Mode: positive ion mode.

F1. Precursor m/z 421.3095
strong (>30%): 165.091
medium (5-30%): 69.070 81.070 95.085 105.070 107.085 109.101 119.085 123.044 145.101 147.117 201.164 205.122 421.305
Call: Fragments: 205.122 C13H17O2+, 201.164 C15H21+, 165.091 C10H13O2+, 123.044 C7H7O2+, 109.101 C8H13+, 81.070 C6H9+. Ion formula probably C29H41O2+. Confidence 0.76. Observed at 488 s.

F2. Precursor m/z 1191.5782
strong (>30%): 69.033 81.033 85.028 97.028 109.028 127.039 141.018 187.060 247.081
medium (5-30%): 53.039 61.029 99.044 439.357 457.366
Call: Main product ions: 187.060 C8H11O5+, 127.039 C6H7O3+, 109.028 C6H5O2+, 97.028 C5H5O2+, 85.028 C4H5O2+, 81.033 C5H5O+. C57H91O26+; most likely C57H90O26 as [M+H]+. No structure assigned. Confidence 0.91. Observed at 298 s.
Structure candidates for C57H90O26 [M+H]+, most likely first: 0.07 CC(=O)OCC1OC(OC2C(O)COC(OC3C(O)C(C)(C)CC4C5=CCC6C7(C)CCC(OC8OC(C(=O)O)C(O)C(O)C8OC8OC(CO)C(O)C(O)C8O)C(C)(CO)C7CCC6(C)C5(C)CCC43C)C2O)C(O)C(OC(C)=O)C1O (in silico); 0.06 CC(=O)OCC1OC(OC2C(O)COC(OC3C(O)C(C)(C)CC4C5=CCC6C7(C)CCC(OC8OC(C(=O)O)C(O)C(O)C8OC8OC(CO)C(O)C(O)C8O)C(C)(CO)C7CCC6(C)C5(C)CCC43C)C2O)C(O)C(O)C1OC(C)=O (in silico); 0.87 none of these

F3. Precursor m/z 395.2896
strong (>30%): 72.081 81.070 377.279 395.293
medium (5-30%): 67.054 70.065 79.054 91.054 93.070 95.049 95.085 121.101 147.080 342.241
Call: Not annotated. Observed at 270 s.

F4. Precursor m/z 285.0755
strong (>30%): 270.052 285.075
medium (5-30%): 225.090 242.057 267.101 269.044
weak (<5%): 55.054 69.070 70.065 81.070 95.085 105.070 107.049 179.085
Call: Fragments: 269.044 C15H9O5+, 179.085 C14H11+, 107.049 C7H7O+, 105.070 C8H9+, 55.054 C4H7+. C16H13O5+; most likely C16H12O5 as [M+H]+. No structure assigned. Confidence 0.84. Observed at 267 s.
Structure candidates for C16H12O5 [M+H]+, most likely first: 0.20 Galangin 3-methyl ether, COc1c(-c2ccccc2)oc2cc(O)cc(O)c2c1=O; 0.04 Genkwanin, COc1cc(O)c2c(=O)cc(-c3ccc(O)cc3)oc2c1; 0.76 none of these

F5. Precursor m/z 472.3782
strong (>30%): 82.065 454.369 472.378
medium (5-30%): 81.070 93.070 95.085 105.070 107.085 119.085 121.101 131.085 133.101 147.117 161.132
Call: Fragment formulas: 454.369 C30H48NO2+, 133.101 C10H13+, 121.101 C9H13+, 119.085 C9H11+, 105.070 C8H9+, 82.065 C5H8N+. Ion formula C30H50NO3+; adduct and structure open. Confidence 0.99. Observed at 408 s.

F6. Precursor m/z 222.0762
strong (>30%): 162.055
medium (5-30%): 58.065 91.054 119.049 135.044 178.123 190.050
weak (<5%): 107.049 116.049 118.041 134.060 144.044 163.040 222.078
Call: Assigned ions: 162.055 C9H8NO2+, 135.044 C8H7O2+, 119.049 C8H7O+, 91.054 C7H7+. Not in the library, but it fragments like a known compound (O=C(O)CCN1Cc2ccccc2C1=O) offset by +15.9949 = +O. Likely C11H11NO4, observed as [M+H]+. The formula is firmer than the structure. Observed at 248 s.

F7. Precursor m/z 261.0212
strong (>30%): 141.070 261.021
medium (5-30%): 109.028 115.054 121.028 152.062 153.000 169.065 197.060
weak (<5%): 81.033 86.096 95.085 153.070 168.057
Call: Main product ions: 153.000 C7H5O2S+, 141.070 C11H9+. C13H9O4S+; most likely C13H8O4S as [M+H]+. No structure assigned. Confidence 0.82. Observed at 264 s.
Structure candidates for C13H8O4S [M+H]+, most likely first: 0.07 O=C1Oc2ccccc2S(=O)(=O)c2ccccc21 (in silico); 0.06 3-hydroxy-10,10-dioxothioxanthen-9-one, O=C1c2ccccc2S(=O)(=O)c2cc(O)ccc21; 0.05 O=C1c2ccccc2OS(=O)(=O)c2ccccc21 (in silico); 0.03 10,10-dioxophenoxathiine-3-carbaldehyde, O=Cc1ccc2c(c1)Oc1ccccc1S2(=O)=O; 0.79 none of these

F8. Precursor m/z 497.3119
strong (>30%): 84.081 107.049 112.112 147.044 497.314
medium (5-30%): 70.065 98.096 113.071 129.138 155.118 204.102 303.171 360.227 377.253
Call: Fragments: 147.044 C9H7O2+, 112.112 C7H14N+, 84.081 C5H10N+. C28H41N4O4+; most likely C28H40N4O4 as [M+H]+. No structure assigned. Confidence 0.92. Observed at 199 s.
Structure candidates for C28H40N4O4 [M+H]+, most likely first: 0.20 O=C1CC(c2ccc(O)cc2)NCCCNCCCCN(C(=O)CCc2ccc(O)cc2)CCCN1 (in silico); 0.80 none of these

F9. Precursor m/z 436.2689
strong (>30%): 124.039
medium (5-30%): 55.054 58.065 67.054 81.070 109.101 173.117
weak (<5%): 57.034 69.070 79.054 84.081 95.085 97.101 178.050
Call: Main product ions: 173.117 C9H17O3+, 109.101 C8H13+, 81.070 C6H9+, 79.054 C6H7+, 67.054 C5H7+, 55.054 C4H7+. The ion is best explained as C24H38NO6+. Observed at 309 s.

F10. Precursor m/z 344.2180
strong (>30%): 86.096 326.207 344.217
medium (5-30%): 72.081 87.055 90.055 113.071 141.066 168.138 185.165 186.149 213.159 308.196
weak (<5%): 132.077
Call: Peaks explained: 326.207 C16H28N3O4+, 86.096 C5H12N+. C16H30N3O5+; most likely C16H29N3O5 as [M+H]+. No structure assigned. Confidence 0.72. Observed at 256 s.

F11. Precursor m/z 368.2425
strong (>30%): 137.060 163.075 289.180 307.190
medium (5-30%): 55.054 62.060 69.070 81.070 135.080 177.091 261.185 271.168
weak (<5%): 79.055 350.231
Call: Ion formula probably C20H34NO5+. Another ion of the same compound would help confirm this. Confidence 0.52. Observed at 291 s.

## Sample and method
Sample origin: Mus musculus
Instrument: Q Exactive
Genotype: heterozygous Baat knockout
Material: feces
Extract: 70% methanol
Dataset: BAAT knockout mouse metabolome
